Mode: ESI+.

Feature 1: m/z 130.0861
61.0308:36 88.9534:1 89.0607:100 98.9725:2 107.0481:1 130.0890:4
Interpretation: Ion formula C6H12NO2+; adduct and structure open. Retention time: 19.3 min.
Annotated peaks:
- 89.0607 C4H9O2+ loss of C2H3N

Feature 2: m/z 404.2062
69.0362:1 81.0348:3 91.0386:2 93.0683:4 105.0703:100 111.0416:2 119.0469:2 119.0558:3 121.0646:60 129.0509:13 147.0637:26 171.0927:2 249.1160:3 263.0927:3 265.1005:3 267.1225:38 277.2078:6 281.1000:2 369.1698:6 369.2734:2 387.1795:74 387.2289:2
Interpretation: C22H30NO6+; most likely C22H26O6 as [M+NH4]+. No structure assigned. Retention time: 18.8 min.
Annotated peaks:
- 387.1795 C22H27O6+ loss of NH3
- 369.1698 C22H25O5+ loss of H2O + NH3
- 267.1225 C14H19O5+ loss of C8H11NO
- 121.0646 C8H9O+
- 105.0703 C8H9+
Structure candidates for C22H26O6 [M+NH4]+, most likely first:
- Cc1ccc(C2OC3COC(c4ccc(C)cc4)OC3C(C(O)CO)O2)cc1, p=0.47
- Cc1cccc(C2OC3COC(c4cccc(C)c4)OC3C(C(O)CO)O2)c1, p=0.06
- Cc1ccccc1C1OC2COC(c3ccccc3C)OC2C(C(O)CO)O1, p=0.05
- Cc1ccc(C2OCC(C3OC(c4ccc(C)cc4)OC3C(O)CO)O2)cc1, p=0.04
- none of these, p=0.38

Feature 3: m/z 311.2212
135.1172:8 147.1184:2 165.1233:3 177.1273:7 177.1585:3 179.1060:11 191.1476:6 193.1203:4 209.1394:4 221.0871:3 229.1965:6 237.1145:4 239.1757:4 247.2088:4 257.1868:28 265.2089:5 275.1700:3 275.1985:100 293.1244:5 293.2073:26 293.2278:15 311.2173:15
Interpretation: C18H31O4+; most likely C18H30O4 as [M+H]+. No structure assigned. Retention time: 19.3 min.
Annotated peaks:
- 275.1985 C18H27O2+ loss of 2 H2O
- 229.1965 C17H25+ loss of CH6O4
- 179.1060 C11H15O2+ loss of C7H16O2
- 177.1273 C12H17O+ loss of C6H14O3
- 135.1172 C10H15+ loss of C8H16O4

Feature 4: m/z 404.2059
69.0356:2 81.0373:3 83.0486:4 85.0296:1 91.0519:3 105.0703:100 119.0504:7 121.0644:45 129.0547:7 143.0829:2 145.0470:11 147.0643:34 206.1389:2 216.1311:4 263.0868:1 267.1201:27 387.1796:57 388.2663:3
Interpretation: C22H30NO6+; most likely C22H26O6 as [M+NH4]+. No structure assigned. Retention time: 18.2 min.
Annotated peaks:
- 387.1796 C22H27O6+ loss of NH3
- 147.0643 C6H11O4+
- 129.0547 C6H9O3+
- 121.0644 C8H9O+
- 119.0504 C8H7O+
- 105.0703 C8H9+
Structure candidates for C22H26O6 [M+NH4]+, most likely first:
- Cc1ccc(C2OC3COC(c4ccc(C)cc4)OC3C(C(O)CO)O2)cc1, p=0.47
- Cc1cccc(C2OC3COC(c4cccc(C)c4)OC3C(C(O)CO)O2)c1, p=0.06
- Cc1ccccc1C1OC2COC(c3ccccc3C)OC2C(C(O)CO)O1, p=0.05
- Cc1ccc(C2OCC(C3OC(c4ccc(C)cc4)OC3C(O)CO)O2)cc1, p=0.04
- none of these, p=0.38

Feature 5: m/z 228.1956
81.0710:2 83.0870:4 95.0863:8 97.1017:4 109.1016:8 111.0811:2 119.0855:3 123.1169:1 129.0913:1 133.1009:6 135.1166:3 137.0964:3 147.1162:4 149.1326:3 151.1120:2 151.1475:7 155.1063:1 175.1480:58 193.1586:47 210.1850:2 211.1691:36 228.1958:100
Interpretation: Ion formula C13H26NO2+; adduct and structure open. Retention time: 17.5 min.
Annotated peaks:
- 228.1958 C13H26NO2+ (precursor)
- 211.1691 C13H23O2+ loss of NH3
- 193.1586 C13H21O+ loss of H2O + NH3
- 175.1480 C13H19+ loss of 2 H2O + NH3
- 151.1475 C11H19+ loss of C2H7NO2
- 149.1326 C11H17+ loss of C2H9NO2
- 147.1162 C11H15+ loss of C2H11NO2
- 135.1166 C10H15+ loss of C3H11NO2
- 133.1009 C10H13+ loss of C3H13NO2
- 119.0855 C9H11+ loss of C4H15NO2
- 109.1016 C8H13+ loss of C5H13NO2
- 97.1017 C7H13+ loss of C6H13NO2
- 95.0863 C7H11+ loss of C6H15NO2
- 81.0710 C6H9+ loss of C7H17NO2

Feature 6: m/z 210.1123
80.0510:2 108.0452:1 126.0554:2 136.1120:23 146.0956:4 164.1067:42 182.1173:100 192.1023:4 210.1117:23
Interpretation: C11H16NO3+; most likely C11H15NO3 as [M+H]+. No structure assigned. Retention time: 16.6 min.
Annotated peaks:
- 210.1117 C11H16NO3+ (precursor)
- 192.1023 C11H14NO2+ loss of H2O
- 182.1173 C10H16NO2+ loss of CO
- 164.1067 C10H14NO+ loss of CH2O2
- 136.1120 C9H14N+ loss of C2H2O3

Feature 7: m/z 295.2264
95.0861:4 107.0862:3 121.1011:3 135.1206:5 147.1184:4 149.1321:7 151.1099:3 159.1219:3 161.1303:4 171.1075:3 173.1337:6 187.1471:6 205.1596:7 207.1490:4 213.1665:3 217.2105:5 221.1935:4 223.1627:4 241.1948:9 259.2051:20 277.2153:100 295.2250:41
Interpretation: C18H31O3+; most likely C18H30O3 as [M+H]+. No structure assigned. Retention time: 18.6 min.
Annotated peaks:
- 295.2250 C18H31O3+ (precursor)
- 277.2153 C18H29O2+ loss of H2O
- 259.2051 C18H27O+ loss of 2 H2O
- 241.1948 C18H25+ loss of 3 H2O
- 205.1596 C14H21O+ loss of C4H10O2
- 149.1321 C11H17+ loss of C7H14O3

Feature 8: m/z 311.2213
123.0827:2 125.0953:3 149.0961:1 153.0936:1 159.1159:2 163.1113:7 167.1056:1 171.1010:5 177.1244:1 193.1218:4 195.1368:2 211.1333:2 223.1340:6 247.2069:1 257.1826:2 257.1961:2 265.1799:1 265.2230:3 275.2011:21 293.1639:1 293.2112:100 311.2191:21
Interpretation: Ion formula C18H31O4+; adduct and structure open. Retention time: 17.4 min.
Annotated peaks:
- 311.2191 C18H31O4+ (precursor)
- 293.2112 C18H29O3+ loss of H2O
- 275.2011 C18H27O2+ loss of 2 H2O
- 223.1340 C13H19O3+ loss of C5H12O
- 171.1010 C9H15O3+ loss of C9H16O
- 163.1113 C11H15O+ loss of C7H16O3

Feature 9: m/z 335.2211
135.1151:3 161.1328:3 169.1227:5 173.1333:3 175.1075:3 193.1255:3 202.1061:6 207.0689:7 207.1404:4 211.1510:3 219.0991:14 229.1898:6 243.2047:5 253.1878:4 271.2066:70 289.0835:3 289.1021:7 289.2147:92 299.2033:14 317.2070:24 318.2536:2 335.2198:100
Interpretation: Ion formula C20H31O4+; adduct and structure open. Retention time: 18.1 min.
Annotated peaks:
- 335.2198 C20H31O4+ (precursor)
- 289.2147 C19H29O2+ loss of CH2O2
- 271.2066 C19H27O+ loss of CH2O2 + H2O
- 169.1227 C10H17O2+ loss of C10H14O2

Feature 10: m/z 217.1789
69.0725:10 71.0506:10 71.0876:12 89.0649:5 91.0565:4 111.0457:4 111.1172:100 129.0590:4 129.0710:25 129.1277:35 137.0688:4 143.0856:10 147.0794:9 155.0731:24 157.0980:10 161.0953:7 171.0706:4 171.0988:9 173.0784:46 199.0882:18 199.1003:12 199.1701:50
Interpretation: C12H25O3+; most likely C12H24O3 as [M+H]+. No structure assigned. Retention time: 16.7 min.
Annotated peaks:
- 199.1701 C12H23O2+ loss of H2O
- 129.1277 C8H17O+ loss of C4H8O2
- 111.1172 C8H15+ loss of C4H10O3
Structure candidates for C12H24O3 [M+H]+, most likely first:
- CC(C)C(=O)OCC(C)(C)C(O)C(C)C, p=0.19
- 3-hydroxy-2,4,4-trimethylpentyl 2-methylpropanoate, CC(C)C(=O)OCC(C)C(O)C(C)(C)C, p=0.03
- Propanoic acid, 2-methyl-, 2-ethyl-3-hydroxyhexyl ester, CCCC(O)C(CC)COC(=O)C(C)C, p=0.03
- none of these, p=0.75

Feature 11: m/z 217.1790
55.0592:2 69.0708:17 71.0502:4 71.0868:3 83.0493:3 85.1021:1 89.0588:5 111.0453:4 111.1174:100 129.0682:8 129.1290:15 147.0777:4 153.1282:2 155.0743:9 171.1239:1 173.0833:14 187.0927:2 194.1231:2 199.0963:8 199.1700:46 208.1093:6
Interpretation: C12H25O3+; most likely C12H24O3 as [M+H]+. No structure assigned. Retention time: 19.1 min.
Annotated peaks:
- 199.1700 C12H23O2+ loss of H2O
- 111.1174 C8H15+ loss of C4H10O3
- 71.0502 C4H7O+ loss of C8H18O2
- 69.0708 C5H9+ loss of C7H16O3
Structure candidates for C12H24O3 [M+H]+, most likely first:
- CC(C)C(=O)OCC(C)(C)C(O)C(C)C, p=0.20
- 3-hydroxy-2,4,4-trimethylpentyl 2-methylpropanoate, CC(C)C(=O)OCC(C)C(O)C(C)(C)C, p=0.03
- Propanoic acid, 2-methyl-, 2-ethyl-3-hydroxyhexyl ester, CCCC(O)C(CC)COC(=O)C(C)C, p=0.03
- none of these, p=0.74

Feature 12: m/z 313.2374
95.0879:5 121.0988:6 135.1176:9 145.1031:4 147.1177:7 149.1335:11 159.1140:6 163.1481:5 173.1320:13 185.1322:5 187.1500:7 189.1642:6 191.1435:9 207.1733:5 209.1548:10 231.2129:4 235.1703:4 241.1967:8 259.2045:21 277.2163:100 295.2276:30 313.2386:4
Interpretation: Ion formula C18H33O4+; adduct and structure open. Retention time: 18.6 min.
Annotated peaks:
- 313.2386 C18H33O4+ (precursor)
- 295.2276 C18H31O3+ loss of H2O
- 277.2163 C18H29O2+ loss of 2 H2O
- 259.2045 C18H27O+ loss of 3 H2O
- 241.1967 C18H25+ loss of H8O4
- 235.1703 C15H23O2+ loss of C3H10O2
- 209.1548 C13H21O2+ loss of C5H12O2
- 207.1733 C14H23O+ loss of C4H10O3
- 163.1481 C12H19+ loss of C6H14O4
- 149.1335 C11H17+ loss of C7H16O4
- 147.1177 C11H15+ loss of C7H18O4
- 135.1176 C10H15+ loss of C8H18O4

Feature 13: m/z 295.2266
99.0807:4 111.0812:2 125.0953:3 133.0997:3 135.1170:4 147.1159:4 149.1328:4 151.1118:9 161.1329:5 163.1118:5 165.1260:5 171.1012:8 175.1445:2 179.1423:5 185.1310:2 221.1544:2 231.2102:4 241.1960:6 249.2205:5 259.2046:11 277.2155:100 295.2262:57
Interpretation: Ion formula C18H31O3+; adduct and structure open. Class: Fatty Acyls. Retention time: 16.5 min.
Annotated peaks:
- 295.2262 C18H31O3+ (precursor)
- 277.2155 C18H29O2+ loss of H2O
- 259.2046 C18H27O+ loss of 2 H2O
- 249.2205 C17H29O+ loss of CH2O2
- 241.1960 C18H25+ loss of 3 H2O
- 231.2102 C17H27+ loss of CH2O2 + H2O
- 179.1423 C12H19O+ loss of C6H12O2
- 171.1012 C9H15O3+ loss of C9H16
- 165.1260 C11H17O+ loss of C7H14O2
- 163.1118 C11H15O+ loss of C7H16O2
- 161.1329 C12H17+ loss of C6H14O3
- 151.1118 C10H15O+ loss of C8H16O2

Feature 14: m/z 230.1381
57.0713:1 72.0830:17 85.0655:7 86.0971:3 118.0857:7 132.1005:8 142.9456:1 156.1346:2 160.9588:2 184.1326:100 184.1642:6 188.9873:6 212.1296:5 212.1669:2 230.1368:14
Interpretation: C11H20NO4+; most likely C11H19NO4 as [M+H]+. No structure assigned. Retention time: 16.6 min.
Annotated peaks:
- 230.1368 C11H20NO4+ (precursor)
- 212.1296 C11H18NO3+ loss of H2O
- 184.1326 C10H18NO2+ loss of CH2O2
- 118.0857 C5H12NO2+ loss of C6H8O2
- 85.0655 C5H9O+ loss of C6H11NO3

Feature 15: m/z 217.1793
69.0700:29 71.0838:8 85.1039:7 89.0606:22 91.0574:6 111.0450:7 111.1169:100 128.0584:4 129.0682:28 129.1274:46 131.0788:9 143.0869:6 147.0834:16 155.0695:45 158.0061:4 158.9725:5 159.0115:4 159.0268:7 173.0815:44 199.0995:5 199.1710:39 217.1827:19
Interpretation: C12H25O3+; most likely C12H24O3 as [M+H]+. No structure assigned. Retention time: 17.0 min.
Annotated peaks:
- 199.1710 C12H23O2+ loss of H2O
- 129.1274 C8H17O+ loss of C4H8O2
- 111.1169 C8H15+ loss of C4H10O3
- 69.0700 C5H9+ loss of C7H16O3
Structure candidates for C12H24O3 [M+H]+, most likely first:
- CC(C)C(=O)OCC(C)(C)C(O)C(C)C, p=0.20
- 3-hydroxy-2,4,4-trimethylpentyl 2-methylpropanoate, CC(C)C(=O)OCC(C)C(O)C(C)(C)C, p=0.03
- Propanoic acid, 2-methyl-, 2-ethyl-3-hydroxyhexyl ester, CCCC(O)C(CC)COC(=O)C(C)C, p=0.03
- none of these, p=0.74

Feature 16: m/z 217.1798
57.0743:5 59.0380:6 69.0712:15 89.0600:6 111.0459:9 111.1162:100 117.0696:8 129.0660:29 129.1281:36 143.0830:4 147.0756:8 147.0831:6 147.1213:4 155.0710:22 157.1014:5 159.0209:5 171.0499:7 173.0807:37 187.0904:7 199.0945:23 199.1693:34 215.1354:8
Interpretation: C12H25O3+; most likely C12H24O3 as [M+H]+. No structure assigned. Retention time: 19.3 min.
Annotated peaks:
- 199.1693 C12H23O2+ loss of H2O
- 129.1281 C8H17O+ loss of C4H8O2
- 111.1162 C8H15+ loss of C4H10O3
- 69.0712 C5H9+ loss of C7H16O3
Structure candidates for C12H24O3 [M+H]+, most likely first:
- CC(C)C(=O)OCC(C)(C)C(O)C(C)C, p=0.19
- 3-hydroxy-2,4,4-trimethylpentyl 2-methylpropanoate, CC(C)C(=O)OCC(C)C(O)C(C)(C)C, p=0.03
- Propanoic acid, 2-methyl-, 2-ethyl-3-hydroxyhexyl ester, CCCC(O)C(CC)COC(=O)C(C)C, p=0.03
- none of these, p=0.75

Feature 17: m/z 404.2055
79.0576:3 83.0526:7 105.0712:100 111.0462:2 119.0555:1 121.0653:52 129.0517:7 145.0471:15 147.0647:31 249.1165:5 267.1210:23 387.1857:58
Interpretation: C22H30NO6+; most likely C22H26O6 as [M+NH4]+. No structure assigned. Retention time: 18.3 min.
Annotated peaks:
- 267.1210 C14H19O5+ loss of C8H11NO
- 147.0647 C6H11O4+
- 121.0653 C8H9O+
- 105.0712 C8H9+
Structure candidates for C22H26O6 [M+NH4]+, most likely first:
- Cc1ccc(C2OC3COC(c4ccc(C)cc4)OC3C(C(O)CO)O2)cc1, p=0.47
- Cc1cccc(C2OC3COC(c4cccc(C)c4)OC3C(C(O)CO)O2)c1, p=0.06
- Cc1ccccc1C1OC2COC(c3ccccc3C)OC2C(C(O)CO)O1, p=0.05
- Cc1ccc(C2OCC(C3OC(c4ccc(C)cc4)OC3C(O)CO)O2)cc1, p=0.04
- none of these, p=0.38

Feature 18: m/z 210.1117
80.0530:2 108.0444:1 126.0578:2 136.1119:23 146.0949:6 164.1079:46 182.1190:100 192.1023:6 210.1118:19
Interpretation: C11H16NO3+; most likely C11H15NO3 as [M+H]+. No structure assigned. Retention time: 16.6 min.
Annotated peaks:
- 210.1118 C11H16NO3+ (precursor)
- 192.1023 C11H14NO2+ loss of H2O
- 182.1190 C10H16NO2+ loss of CO
- 164.1079 C10H14NO+ loss of CH2O2
- 136.1119 C9H14N+ loss of C2H2O3

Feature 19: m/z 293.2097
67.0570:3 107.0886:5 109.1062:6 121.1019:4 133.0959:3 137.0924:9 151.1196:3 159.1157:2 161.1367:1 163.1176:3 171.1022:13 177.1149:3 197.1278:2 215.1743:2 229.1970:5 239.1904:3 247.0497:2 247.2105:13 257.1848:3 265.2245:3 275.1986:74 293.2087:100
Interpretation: C18H29O3+; most likely C18H28O3 as [M+H]+. No structure assigned. Retention time: 19.6 min.
Annotated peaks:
- 293.2087 C18H29O3+ (precursor)
- 275.1986 C18H27O2+ loss of H2O
- 229.1970 C17H25+ loss of CH2O2 + H2O
- 171.1022 C9H15O3+ loss of C9H14
- 121.1019 C9H13+ loss of C9H16O3

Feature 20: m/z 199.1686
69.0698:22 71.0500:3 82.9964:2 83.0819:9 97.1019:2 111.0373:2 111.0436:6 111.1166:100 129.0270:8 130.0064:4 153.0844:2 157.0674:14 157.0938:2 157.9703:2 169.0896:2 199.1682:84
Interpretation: Ion formula C12H23O2+; adduct and structure open. Retention time: 19.3 min.
Annotated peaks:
- 199.1682 C12H23O2+ (precursor)
- 111.1166 C8H15+ loss of C4H8O2
- 69.0698 C5H9+ loss of C7H14O2

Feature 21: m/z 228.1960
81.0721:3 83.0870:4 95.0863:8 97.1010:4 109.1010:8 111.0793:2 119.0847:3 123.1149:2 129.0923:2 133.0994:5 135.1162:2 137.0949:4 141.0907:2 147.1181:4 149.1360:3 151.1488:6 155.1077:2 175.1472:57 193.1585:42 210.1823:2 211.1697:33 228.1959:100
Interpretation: Ion formula C13H26NO2+; adduct and structure open. Class: Fatty Acyls. Retention time: 17.4 min.
Annotated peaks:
- 228.1959 C13H26NO2+ (precursor)
- 211.1697 C13H23O2+ loss of NH3
- 193.1585 C13H21O+ loss of H2O + NH3
- 175.1472 C13H19+ loss of 2 H2O + NH3
- 151.1488 C11H19+ loss of C2H7NO2
- 147.1181 C11H15+ loss of C2H11NO2
- 119.0847 C9H11+ loss of C4H15NO2
- 109.1010 C8H13+ loss of C5H13NO2
- 97.1010 C7H13+ loss of C6H13NO2
- 95.0863 C7H11+ loss of C6H15NO2

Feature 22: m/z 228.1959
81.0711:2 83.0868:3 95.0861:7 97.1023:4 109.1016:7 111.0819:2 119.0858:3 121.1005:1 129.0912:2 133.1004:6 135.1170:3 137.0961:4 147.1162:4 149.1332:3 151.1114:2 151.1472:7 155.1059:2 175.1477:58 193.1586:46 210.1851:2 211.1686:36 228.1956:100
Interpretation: Ion formula C13H26NO2+; adduct and structure open. Retention time: 17.5 min.
Annotated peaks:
- 228.1956 C13H26NO2+ (precursor)
- 211.1686 C13H23O2+ loss of NH3
- 193.1586 C13H21O+ loss of H2O + NH3
- 175.1477 C13H19+ loss of 2 H2O + NH3
- 151.1472 C11H19+ loss of C2H7NO2
- 149.1332 C11H17+ loss of C2H9NO2
- 147.1162 C11H15+ loss of C2H11NO2
- 135.1170 C10H15+ loss of C3H11NO2
- 133.1004 C10H13+ loss of C3H13NO2
- 119.0858 C9H11+ loss of C4H15NO2
- 109.1016 C8H13+ loss of C5H13NO2
- 97.1023 C7H13+ loss of C6H13NO2
- 95.0861 C7H11+ loss of C6H15NO2
- 83.0868 C6H11+ loss of C7H15NO2

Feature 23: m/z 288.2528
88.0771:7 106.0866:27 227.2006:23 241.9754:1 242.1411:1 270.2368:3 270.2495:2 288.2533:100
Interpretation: Lauryl diethanolamide, CCCCCCCCCCCC(=O)N(CCO)CCO or a close isomer (C16H33NO3, [M+H]+). Retention time: 19.3 min.
Annotated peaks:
- 288.2533 C16H34NO3+ (precursor)
- 227.2006 C14H27O2+ loss of C2H7NO
- 106.0866 C4H12NO2+ loss of C12H22O
- 88.0771 C4H10NO+
Structure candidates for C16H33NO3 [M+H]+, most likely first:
- Lauryl diethanolamide, CCCCCCCCCCCC(=O)N(CCO)CCO, p=0.16
- none of these, p=0.84

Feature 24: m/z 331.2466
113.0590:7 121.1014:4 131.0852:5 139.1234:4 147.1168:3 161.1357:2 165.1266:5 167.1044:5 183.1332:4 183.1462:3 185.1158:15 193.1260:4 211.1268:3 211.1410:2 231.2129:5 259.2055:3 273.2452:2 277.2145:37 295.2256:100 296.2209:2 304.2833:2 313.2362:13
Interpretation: C18H35O5+; most likely C18H34O5 as [M+H]+. No structure assigned. Retention time: 18.3 min.
Annotated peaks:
- 313.2362 C18H33O4+ loss of H2O
- 295.2256 C18H31O3+ loss of 2 H2O
- 277.2145 C18H29O2+ loss of 3 H2O
- 185.1158 C10H17O3+ loss of C8H18O2
- 165.1266 C11H17O+ loss of C7H18O4
- 131.0852 C10H11+
- 113.0590 C6H9O2+

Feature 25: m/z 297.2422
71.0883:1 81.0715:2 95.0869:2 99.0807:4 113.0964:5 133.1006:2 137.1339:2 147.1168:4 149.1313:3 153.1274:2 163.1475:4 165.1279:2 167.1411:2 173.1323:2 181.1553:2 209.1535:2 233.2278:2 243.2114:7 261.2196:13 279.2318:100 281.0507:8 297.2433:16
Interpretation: Ion formula C18H33O3+; adduct and structure open. Retention time: 19.1 min.
Annotated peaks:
- 297.2433 C18H33O3+ (precursor)
- 279.2318 C18H31O2+ loss of H2O
- 261.2196 C18H29O+ loss of 2 H2O
- 243.2114 C18H27+ loss of 3 H2O
- 163.1475 C12H19+ loss of C6H14O3
- 147.1168 C11H15+ loss of C7H18O3
- 113.0964 C7H13O+ loss of C11H20O2

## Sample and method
Acquired on: TripleTOF 5600
Run details: method: TripleTOF 5600+ positive, Phenyl-Hexyl nanoLC; run type: pooled QC
Project: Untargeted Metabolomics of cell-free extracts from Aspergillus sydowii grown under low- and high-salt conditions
